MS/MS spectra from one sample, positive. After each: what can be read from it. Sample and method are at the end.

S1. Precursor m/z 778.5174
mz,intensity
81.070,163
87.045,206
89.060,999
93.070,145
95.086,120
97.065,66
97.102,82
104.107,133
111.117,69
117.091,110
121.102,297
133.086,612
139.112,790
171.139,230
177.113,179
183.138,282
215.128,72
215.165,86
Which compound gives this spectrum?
Likely formula C36H72O16 ([M+NH4]+, ion C36H76NO16+). Observed at 513 s.
Peak formulas, by exact mass: m/z 215.165 C12H23O3+ | m/z 215.128 C11H19O4+ | m/z 183.138 C11H19O2+ | m/z 177.113 C8H17O4+ | m/z 171.139 C10H19O2+ | m/z 139.112 C9H15O+ | m/z 121.102 C9H13+ | m/z 117.091 C6H13O2+ | m/z 111.117 C8H15+ | m/z 97.102 C7H13+ | m/z 97.065 C6H9O+ | m/z 95.086 C7H11+ | m/z 93.070 C7H9+ | m/z 89.060 C4H9O2+ | m/z 87.045 C4H7O2+ | m/z 81.070 C6H9+

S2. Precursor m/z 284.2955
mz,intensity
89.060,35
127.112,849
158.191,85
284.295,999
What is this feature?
Ion formula C18H38NO+; adduct and structure open. Observed at 514 s.
Peak formulas, by exact mass: m/z 284.295 C18H38NO+ precursor | m/z 158.191 C10H24N+ (loss of C8H14O) | m/z 127.112 C8H15O+ (loss of C10H23N)

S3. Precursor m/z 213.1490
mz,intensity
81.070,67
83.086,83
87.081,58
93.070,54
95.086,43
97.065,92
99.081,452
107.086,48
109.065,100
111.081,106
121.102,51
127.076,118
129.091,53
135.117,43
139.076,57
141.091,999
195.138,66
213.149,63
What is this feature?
Ion formula C12H21O3+; adduct and structure open. Observed at 514 s.
Peak formulas, by exact mass: m/z 213.149 C12H21O3+ precursor | m/z 195.138 C12H19O2+ (loss of H2O) | m/z 141.091 C8H13O2+ (loss of C4H8O) | m/z 139.076 C8H11O2+ (loss of C4H10O) | m/z 135.117 C10H15+ (loss of C2H6O3) | m/z 129.091 C7H13O2+ (loss of C5H8O) | m/z 127.076 C7H11O2+ (loss of C5H10O) | m/z 121.102 C9H13+ (loss of C3H8O3) | m/z 111.081 C7H11O+ (loss of C5H10O2) | m/z 109.065 C7H9O+ (loss of C5H12O2) | m/z 107.086 C8H11+ (loss of C4H10O3) | m/z 99.081 C6H11O+ (loss of C6H10O2) | m/z 97.065 C6H9O+ (loss of C6H12O2) | m/z 95.086 C7H11+ (loss of C5H10O3) | m/z 93.070 C7H9+ (loss of C5H12O3) | m/z 87.081 C5H11O+ (loss of C7H10O2) | m/z 83.086 C6H11+ (loss of C6H10O3) | m/z 81.070 C6H9+ (loss of C6H12O3)

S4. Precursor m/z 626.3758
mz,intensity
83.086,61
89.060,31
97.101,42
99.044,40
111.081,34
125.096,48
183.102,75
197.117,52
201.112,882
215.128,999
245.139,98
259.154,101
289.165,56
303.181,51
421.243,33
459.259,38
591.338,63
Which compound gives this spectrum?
Likely formula C29H52O13 ([M+NH4]+, ion C29H56NO13+). Likely class: Carboxylic acids and derivatives. Observed at 504 s.
Chance of each structure for C29H52O13 [M+NH4]+: O=C(O)CCCCCCCC(=O)OCCOCCOCCOCCOCCOCCOC(=O)CCCCCCC(=O)O (in silico): 0.21 | none of these: 0.79
Peak formulas, by exact mass: m/z 591.338 C29H51O12+ (loss of H2O + NH3) | m/z 303.181 C15H27O6+ | m/z 289.165 C14H25O6+ | m/z 259.154 C13H23O5+ | m/z 245.139 C12H21O5+ | m/z 215.128 C11H19O4+ | m/z 201.112 C10H17O4+ | m/z 197.117 C11H17O3+ | m/z 183.102 C10H15O3+ | m/z 125.096 C8H13O+ | m/z 99.044 C5H7O2+ | m/z 97.101 C7H13+ | m/z 83.086 C6H11+

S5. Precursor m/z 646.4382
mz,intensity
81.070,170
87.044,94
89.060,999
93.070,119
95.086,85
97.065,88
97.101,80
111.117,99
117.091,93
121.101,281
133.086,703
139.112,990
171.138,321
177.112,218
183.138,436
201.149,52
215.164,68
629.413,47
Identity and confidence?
Likely formula C30H60O13 ([M+NH4]+, ion C30H64NO13+). Likely class: Fatty Acyls. Observed at 507 s.
Peak formulas, by exact mass: m/z 629.413 C30H61O13+ (loss of NH3) | m/z 215.164 C12H23O3+ | m/z 201.149 C11H21O3+ | m/z 183.138 C11H19O2+ | m/z 177.112 C8H17O4+ | m/z 171.138 C10H19O2+ | m/z 139.112 C9H15O+ | m/z 121.101 C9H13+ | m/z 117.091 C6H13O2+ | m/z 111.117 C8H15+ | m/z 97.101 C7H13+ | m/z 97.065 C6H9O+ | m/z 95.086 C7H11+ | m/z 93.070 C7H9+ | m/z 89.060 C4H9O2+ | m/z 87.044 C4H7O2+ | m/z 81.070 C6H9+

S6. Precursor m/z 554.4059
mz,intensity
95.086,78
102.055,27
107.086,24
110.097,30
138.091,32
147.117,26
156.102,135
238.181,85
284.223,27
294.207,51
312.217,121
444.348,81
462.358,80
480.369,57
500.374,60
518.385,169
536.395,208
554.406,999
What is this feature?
Likely formula C31H55NO7 ([M+H]+, ion C31H56NO7+). Observed at 509 s.
Peak formulas, by exact mass: m/z 554.406 C31H56NO7+ precursor | m/z 536.395 C31H54NO6+ (loss of H2O) | m/z 518.385 C31H52NO5+ (loss of 2 H2O) | m/z 500.374 C31H50NO4+ (loss of 3 H2O) | m/z 480.369 C28H50NO5+ (loss of C3H6O2) | m/z 462.358 C28H48NO4+ (loss of C3H8O3) | m/z 444.348 C28H46NO3+ (loss of C3H10O4) | m/z 312.217 C17H30NO4+ | m/z 294.207 C17H28NO3+ | m/z 284.223 C16H30NO3+ | m/z 238.181 C14H24NO2+ | m/z 156.102 C8H14NO2+ | m/z 147.117 C11H15+ | m/z 138.091 C8H12NO+ | m/z 110.097 C7H12N+ | m/z 107.086 C8H11+ | m/z 102.055 C4H8NO2+ | m/z 95.086 C7H11+

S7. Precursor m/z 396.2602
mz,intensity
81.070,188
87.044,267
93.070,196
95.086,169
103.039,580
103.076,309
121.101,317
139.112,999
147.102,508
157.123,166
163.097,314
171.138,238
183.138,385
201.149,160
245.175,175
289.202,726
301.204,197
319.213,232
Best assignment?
Likely formula C18H34O8 ([M+NH4]+, ion C18H38NO8+). Observed at 502 s.
Peak formulas, by exact mass: m/z 319.213 C16H31O6+ (loss of C2H7NO2) | m/z 289.202 C15H29O5+ (loss of C3H9NO3) | m/z 245.175 C13H25O4+ (loss of C5H13NO4) | m/z 201.149 C11H21O3+ (loss of C7H17NO5) | m/z 183.138 C11H19O2+ | m/z 171.138 C10H19O2+ | m/z 163.097 C7H15O4+ | m/z 157.123 C9H17O2+ | m/z 147.102 C7H15O3+ | m/z 139.112 C9H15O+ | m/z 121.101 C9H13+ | m/z 103.076 C5H11O2+ | m/z 103.039 C4H7O3+ | m/z 95.086 C7H11+ | m/z 93.070 C7H9+ | m/z 87.044 C4H7O2+ | m/z 81.070 C6H9+

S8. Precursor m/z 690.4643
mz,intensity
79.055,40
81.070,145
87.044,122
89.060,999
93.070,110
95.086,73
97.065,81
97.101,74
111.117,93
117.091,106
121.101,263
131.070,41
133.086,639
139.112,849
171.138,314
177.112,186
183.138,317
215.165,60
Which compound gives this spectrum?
Likely formula C32H64O14 ([M+NH4]+, ion C32H68NO14+). Likely class: Fatty Acyls. Observed at 510 s.
Peak formulas, by exact mass: m/z 215.165 C12H23O3+ | m/z 183.138 C11H19O2+ | m/z 177.112 C8H17O4+ | m/z 171.138 C10H19O2+ | m/z 139.112 C9H15O+ | m/z 131.070 C6H11O3+ | m/z 121.101 C9H13+ | m/z 117.091 C6H13O2+ | m/z 111.117 C8H15+ | m/z 97.101 C7H13+ | m/z 97.065 C6H9O+ | m/z 95.086 C7H11+ | m/z 93.070 C7H9+ | m/z 89.060 C4H9O2+ | m/z 87.044 C4H7O2+ | m/z 81.070 C6H9+ | m/z 79.055 C6H7+

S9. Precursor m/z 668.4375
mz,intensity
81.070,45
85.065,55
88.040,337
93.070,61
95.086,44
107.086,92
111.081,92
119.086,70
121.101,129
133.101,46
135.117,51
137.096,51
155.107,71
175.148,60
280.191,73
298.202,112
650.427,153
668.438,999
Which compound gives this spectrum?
Ion formula C36H62NO10+; adduct and structure open. Observed at 499 s.
Peak formulas, by exact mass: m/z 668.438 C36H62NO10+ precursor | m/z 650.427 C36H60NO9+ (loss of H2O) | m/z 298.202 C16H28NO4+ | m/z 280.191 C16H26NO3+ | m/z 175.148 C13H19+ | m/z 155.107 C9H15O2+ | m/z 137.096 C9H13O+ | m/z 135.117 C10H15+ | m/z 121.101 C9H13+ | m/z 119.086 C9H11+ | m/z 111.081 C7H11O+ | m/z 107.086 C8H11+ | m/z 95.086 C7H11+ | m/z 93.070 C7H9+ | m/z 88.040 C3H6NO2+ | m/z 85.065 C5H9O+ | m/z 81.070 C6H9+

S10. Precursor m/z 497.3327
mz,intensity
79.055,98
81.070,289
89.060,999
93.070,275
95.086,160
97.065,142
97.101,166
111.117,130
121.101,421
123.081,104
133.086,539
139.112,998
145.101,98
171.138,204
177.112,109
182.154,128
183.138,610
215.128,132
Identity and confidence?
Ion formula C24H49O10+; adduct and structure open. Observed at 501 s.
Peak formulas, by exact mass: m/z 215.128 C11H19O4+ | m/z 183.138 C11H19O2+ | m/z 177.112 C8H17O4+ | m/z 171.138 C10H19O2+ | m/z 145.101 C11H13+ | m/z 139.112 C9H15O+ | m/z 123.081 C8H11O+ | m/z 121.101 C9H13+ | m/z 111.117 C8H15+ | m/z 97.101 C7H13+ | m/z 97.065 C6H9O+ | m/z 95.086 C7H11+ | m/z 93.070 C7H9+ | m/z 89.060 C4H9O2+ | m/z 81.070 C6H9+ | m/z 79.055 C6H7+

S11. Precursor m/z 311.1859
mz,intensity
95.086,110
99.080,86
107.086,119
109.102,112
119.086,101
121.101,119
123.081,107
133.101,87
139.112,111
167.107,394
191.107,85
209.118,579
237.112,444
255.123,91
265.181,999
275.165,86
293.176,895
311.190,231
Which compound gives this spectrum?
Ion formula C17H27O5+; adduct and structure open. Observed at 511 s.
Peak formulas, by exact mass: m/z 293.176 C17H25O4+ (loss of H2O) | m/z 275.165 C17H23O3+ (loss of 2 H2O) | m/z 265.181 C16H25O3+ (loss of CH2O2) | m/z 255.123 C13H19O5+ (loss of C4H8) | m/z 237.112 C13H17O4+ (loss of C4H10O) | m/z 209.118 C12H17O3+ (loss of C5H10O2) | m/z 191.107 C12H15O2+ (loss of C5H12O3) | m/z 167.107 C10H15O2+ (loss of C7H12O3) | m/z 139.112 C9H15O+ (loss of C8H12O4) | m/z 123.081 C8H11O+ (loss of C9H16O4) | m/z 121.101 C9H13+ (loss of C8H14O5) | m/z 119.086 C9H11+ (loss of C8H16O5) | m/z 109.102 C8H13+ | m/z 107.086 C8H11+ | m/z 99.080 C6H11O+ | m/z 95.086 C7H11+

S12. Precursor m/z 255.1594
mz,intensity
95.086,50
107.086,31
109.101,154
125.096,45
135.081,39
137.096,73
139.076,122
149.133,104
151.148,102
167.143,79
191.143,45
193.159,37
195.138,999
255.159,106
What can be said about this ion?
Ion formula C14H23O4+; adduct and structure open. Observed at 507 s.
Peak formulas, by exact mass: m/z 255.159 C14H23O4+ precursor | m/z 195.138 C12H19O2+ (loss of C2H4O2) | m/z 191.143 C13H19O+ (loss of CH2O2 + H2O) | m/z 167.143 C11H19O+ (loss of C3H4O3) | m/z 151.148 C11H19+ (loss of C3H4O4) | m/z 149.133 C11H17+ (loss of C3H6O4) | m/z 139.076 C8H11O2+ (loss of C6H12O2) | m/z 137.096 C9H13O+ (loss of C5H10O3) | m/z 125.096 C8H13O+ (loss of C6H10O3) | m/z 109.101 C8H13+ (loss of C6H10O4) | m/z 95.086 C7H11+ (loss of C7H12O4)

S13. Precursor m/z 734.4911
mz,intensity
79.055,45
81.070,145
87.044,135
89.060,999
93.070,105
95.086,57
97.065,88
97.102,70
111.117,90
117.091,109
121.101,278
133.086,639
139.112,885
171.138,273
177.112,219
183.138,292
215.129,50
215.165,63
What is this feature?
Likely formula C34H68O15 ([M+NH4]+, ion C34H72NO15+). Likely class: Fatty Acyls. Observed at 511 s.
Peak formulas, by exact mass: m/z 215.165 C12H23O3+ | m/z 183.138 C11H19O2+ | m/z 177.112 C8H17O4+ | m/z 171.138 C10H19O2+ | m/z 139.112 C9H15O+ | m/z 121.101 C9H13+ | m/z 117.091 C6H13O2+ | m/z 111.117 C8H15+ | m/z 97.102 C7H13+ | m/z 97.065 C6H9O+ | m/z 95.086 C7H11+ | m/z 93.070 C7H9+ | m/z 89.060 C4H9O2+ | m/z 87.044 C4H7O2+ | m/z 81.070 C6H9+ | m/z 79.055 C6H7+

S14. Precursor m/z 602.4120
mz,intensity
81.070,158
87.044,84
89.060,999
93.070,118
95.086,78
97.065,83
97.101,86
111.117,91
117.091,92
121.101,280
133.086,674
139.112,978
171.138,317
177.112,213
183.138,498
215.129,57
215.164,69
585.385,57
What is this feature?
Likely formula C28H56O12 ([M+NH4]+, ion C28H60NO12+). Likely class: Fatty Acyls. Observed at 505 s.
Peak formulas, by exact mass: m/z 585.385 C28H57O12+ (loss of NH3) | m/z 215.164 C12H23O3+ | m/z 215.129 C11H19O4+ | m/z 183.138 C11H19O2+ | m/z 177.112 C8H17O4+ | m/z 171.138 C10H19O2+ | m/z 139.112 C9H15O+ | m/z 121.101 C9H13+ | m/z 117.091 C6H13O2+ | m/z 111.117 C8H15+ | m/z 97.101 C7H13+ | m/z 97.065 C6H9O+ | m/z 95.086 C7H11+ | m/z 93.070 C7H9+ | m/z 89.060 C4H9O2+ | m/z 87.044 C4H7O2+ | m/z 81.070 C6H9+

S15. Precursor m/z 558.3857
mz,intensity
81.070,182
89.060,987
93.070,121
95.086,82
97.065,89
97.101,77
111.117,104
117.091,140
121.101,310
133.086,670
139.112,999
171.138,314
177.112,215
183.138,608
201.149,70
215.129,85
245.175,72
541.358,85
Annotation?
Likely formula C26H52O11 ([M+NH4]+, ion C26H56NO11+). Likely class: Fatty Acyls. Observed at 503 s.
Chance of each structure for C26H52O11 [M+NH4]+: COC(=O)CCCCCCCCOCCOCCOCCOCCOCCOCCOCCOCCO (in silico): 0.14 | none of these: 0.86
Peak formulas, by exact mass: m/z 541.358 C26H53O11+ (loss of NH3) | m/z 245.175 C13H25O4+ | m/z 215.129 C11H19O4+ | m/z 201.149 C11H21O3+ | m/z 183.138 C11H19O2+ | m/z 177.112 C8H17O4+ | m/z 171.138 C10H19O2+ | m/z 139.112 C9H15O+ | m/z 121.101 C9H13+ | m/z 117.091 C6H13O2+ | m/z 111.117 C8H15+ | m/z 97.101 C7H13+ | m/z 97.065 C6H9O+ | m/z 95.086 C7H11+ | m/z 93.070 C7H9+ | m/z 89.060 C4H9O2+ | m/z 81.070 C6H9+

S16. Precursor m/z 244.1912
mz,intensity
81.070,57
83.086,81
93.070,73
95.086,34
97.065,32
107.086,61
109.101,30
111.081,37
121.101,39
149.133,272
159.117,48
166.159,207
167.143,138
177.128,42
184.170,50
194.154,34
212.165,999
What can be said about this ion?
Likely formula C13H25NO3 ([M+H]+, ion C13H26NO3+). Likely class: Fatty Acyls. Observed at 499 s.
Peak formulas, by exact mass: m/z 212.165 C12H22NO2+ (loss of CH4O) | m/z 184.170 C11H22NO+ (loss of C2H4O2) | m/z 177.128 C12H17O+ (loss of CH9NO2) | m/z 167.143 C11H19O+ (loss of C2H7NO2) | m/z 166.159 C11H20N+ (loss of C2H6O3) | m/z 159.117 C12H15+ (loss of CH11NO3) | m/z 149.133 C11H17+ (loss of C2H9NO3) | m/z 107.086 C8H11+ (loss of C5H15NO3) | m/z 93.070 C7H9+ (loss of C6H17NO3) | m/z 83.086 C6H11+ (loss of C7H15NO3) | m/z 81.070 C6H9+ (loss of C7H17NO3)

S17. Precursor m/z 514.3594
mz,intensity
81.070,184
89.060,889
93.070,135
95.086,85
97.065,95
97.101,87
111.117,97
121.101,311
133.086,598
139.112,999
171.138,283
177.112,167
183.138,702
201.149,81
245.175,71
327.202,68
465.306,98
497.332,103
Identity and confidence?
Likely formula C24H48O10 ([M+NH4]+, ion C24H52NO10+). Likely class: Fatty Acyls. Observed at 498 s.
Chance of each structure for C24H48O10 [M+NH4]+: COC(=O)CCCCCCCCOCCOCCOCCOCCOCCOCCOCCO (in silico): 0.10 | none of these: 0.90
Peak formulas, by exact mass: m/z 497.332 C24H49O10+ (loss of NH3) | m/z 465.306 C23H45O9+ (loss of CH7NO) | m/z 327.202 C14H31O8+ (loss of C10H21NO2) | m/z 245.175 C13H25O4+ | m/z 201.149 C11H21O3+ | m/z 183.138 C11H19O2+ | m/z 177.112 C8H17O4+ | m/z 171.138 C10H19O2+ | m/z 139.112 C9H15O+ | m/z 121.101 C9H13+ | m/z 111.117 C8H15+ | m/z 97.101 C7H13+ | m/z 97.065 C6H9O+ | m/z 95.086 C7H11+ | m/z 93.070 C7H9+ | m/z 89.060 C4H9O2+ | m/z 81.070 C6H9+

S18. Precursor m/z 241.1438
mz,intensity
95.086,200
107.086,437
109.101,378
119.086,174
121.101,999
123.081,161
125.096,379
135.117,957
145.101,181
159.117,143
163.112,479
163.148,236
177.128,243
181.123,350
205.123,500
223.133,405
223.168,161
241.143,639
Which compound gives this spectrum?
Likely formula C13H20O4 ([M+H]+, ion C13H21O4+). Observed at 500 s.
Peak formulas, by exact mass: m/z 241.143 C13H21O4+ precursor | m/z 223.133 C13H19O3+ (loss of H2O) | m/z 205.123 C13H17O2+ (loss of 2 H2O) | m/z 181.123 C11H17O2+ (loss of C2H4O2) | m/z 177.128 C12H17O+ (loss of CH2O2 + H2O) | m/z 163.148 C12H19+ (loss of CH2O4) | m/z 163.112 C11H15O+ (loss of C2H6O3) | m/z 159.117 C12H15+ (loss of CH6O4) | m/z 145.101 C11H13+ (loss of C2H8O4) | m/z 135.117 C10H15+ (loss of C3H6O4) | m/z 125.096 C8H13O+ (loss of C5H8O3) | m/z 123.081 C8H11O+ (loss of C5H10O3) | m/z 121.101 C9H13+ (loss of C4H8O4) | m/z 119.086 C9H11+ (loss of C4H10O4) | m/z 109.101 C8H13+ (loss of C5H8O4) | m/z 107.086 C8H11+ (loss of C5H10O4) | m/z 95.086 C7H11+ (loss of C6H10O4)

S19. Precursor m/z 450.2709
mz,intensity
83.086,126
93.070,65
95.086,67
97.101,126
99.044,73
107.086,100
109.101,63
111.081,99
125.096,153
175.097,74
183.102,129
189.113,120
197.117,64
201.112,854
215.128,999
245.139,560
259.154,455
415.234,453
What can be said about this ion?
Likely formula C21H36O9 ([M+NH4]+, ion C21H40NO9+). Likely class: Carboxylic acids and derivatives. Observed at 503 s.
Chance of each structure for C21H36O9 [M+NH4]+: O=C(O)CCCCCCCC(=O)OCCOCCOC(=O)CCCCCCC(=O)O (in silico): 0.10 | none of these: 0.90
Peak formulas, by exact mass: m/z 415.234 C21H35O8+ (loss of H2O + NH3) | m/z 259.154 C13H23O5+ (loss of C8H17NO4) | m/z 245.139 C12H21O5+ | m/z 215.128 C11H19O4+ | m/z 201.112 C10H17O4+ | m/z 197.117 C11H17O3+ | m/z 189.113 C9H17O4+ | m/z 183.102 C10H15O3+ | m/z 175.097 C8H15O4+ | m/z 125.096 C8H13O+ | m/z 111.081 C7H11O+ | m/z 109.101 C8H13+ | m/z 107.086 C8H11+ | m/z 99.044 C5H7O2+ | m/z 97.101 C7H13+ | m/z 95.086 C7H11+ | m/z 93.070 C7H9+ | m/z 83.086 C6H11+

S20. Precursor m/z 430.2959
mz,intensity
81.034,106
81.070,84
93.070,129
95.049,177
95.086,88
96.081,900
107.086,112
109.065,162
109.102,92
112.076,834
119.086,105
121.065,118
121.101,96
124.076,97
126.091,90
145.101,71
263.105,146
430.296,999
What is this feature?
Ion formula C26H40NO4+; adduct and structure open. Observed at 500 s.
Peak formulas, by exact mass: m/z 430.296 C26H40NO4+ precursor | m/z 145.101 C11H13+ | m/z 126.091 C7H12NO+ | m/z 124.076 C7H10NO+ | m/z 121.101 C9H13+ | m/z 121.065 C8H9O+ | m/z 119.086 C9H11+ | m/z 112.076 C6H10NO+ | m/z 109.102 C8H13+ | m/z 109.065 C7H9O+ | m/z 107.086 C8H11+ | m/z 96.081 C6H10N+ | m/z 95.086 C7H11+ | m/z 95.049 C6H7O+ | m/z 93.070 C7H9+ | m/z 81.070 C6H9+ | m/z 81.034 C5H5O+

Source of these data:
Source given for the study: environmental samples
Instrument: Q Exactive
This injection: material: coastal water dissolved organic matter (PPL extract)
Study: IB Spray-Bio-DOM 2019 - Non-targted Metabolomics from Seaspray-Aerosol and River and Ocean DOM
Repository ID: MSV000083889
